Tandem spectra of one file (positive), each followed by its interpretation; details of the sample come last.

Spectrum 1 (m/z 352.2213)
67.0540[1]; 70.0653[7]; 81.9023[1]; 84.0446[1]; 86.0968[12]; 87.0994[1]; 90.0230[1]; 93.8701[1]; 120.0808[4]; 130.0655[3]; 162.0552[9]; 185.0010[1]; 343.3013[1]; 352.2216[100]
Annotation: C16H31N3NaO4+; most likely C16H31N3O4 as [M+Na]+. No structure assigned. Likely class: Polypeptides. This ion alone may not settle the call. RT = 196 s.
Peaks: 352.2216 precursor | 162.0552 C9H8NO2+ | 130.0655 C9H8N+ | 120.0808 C8H10N+ | 86.0968 C5H12N+ | 84.0446 C4H6NO+ | 70.0653 C4H8N+ | 67.0540 C5H7+

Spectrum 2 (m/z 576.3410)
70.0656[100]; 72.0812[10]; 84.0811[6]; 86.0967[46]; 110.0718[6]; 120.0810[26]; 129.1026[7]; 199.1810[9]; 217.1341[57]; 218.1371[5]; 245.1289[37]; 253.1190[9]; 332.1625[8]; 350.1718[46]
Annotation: C29H46N5O7+; most likely C29H45N5O7 as [M+H]+. No structure assigned. Likely class: Polypeptides. RT = 200 s.
Peaks: 350.1718 C17H24N3O5+ | 253.1190 C12H17N2O4+ | 245.1289 C14H17N2O2+ | 217.1341 C13H17N2O+ | 199.1810 C11H23N2O+ | 129.1026 C6H13N2O+ | 120.0810 C8H10N+ | 110.0718 C5H8N3+ | 86.0967 C5H12N+ | 84.0811 C5H10N+ | 72.0812 C4H10N+ | 70.0656 C4H8N+

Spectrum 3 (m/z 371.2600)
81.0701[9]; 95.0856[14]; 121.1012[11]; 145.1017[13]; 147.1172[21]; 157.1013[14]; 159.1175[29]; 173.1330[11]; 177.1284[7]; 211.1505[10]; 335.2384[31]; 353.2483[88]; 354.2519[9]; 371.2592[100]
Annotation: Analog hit: Muricholic acid | CC(CCC(=O)O)C1CCC2C3C(O)C(O)C4CC(O)CCC4(C)C3CCC12C | [M+H-2H2O]+ | delta -2.0157 | -H2. (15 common, 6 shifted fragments) Ion formula C24H35O3+. Treat the relationship as a lead only. RT = 291 s.
Peaks: 371.2592 precursor | 353.2483 C24H33O2+ | 335.2384 C24H31O+ | 177.1284 C12H17O+ | 173.1330 C13H17+ | 159.1175 C12H15+ | 157.1013 C12H13+ | 147.1172 C11H15+ | 145.1017 C11H13+ | 121.1012 C9H13+ | 95.0856 C7H11+ | 81.0701 C6H9+

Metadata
Source: Mus musculus
MS platform: Q Exactive
Study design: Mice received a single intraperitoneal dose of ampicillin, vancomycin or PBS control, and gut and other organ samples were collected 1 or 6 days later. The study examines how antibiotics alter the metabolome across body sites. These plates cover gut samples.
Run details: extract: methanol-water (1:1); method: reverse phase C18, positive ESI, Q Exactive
Project: ABX 3D Mouse Plates 1-16
Tags: 3DMouse
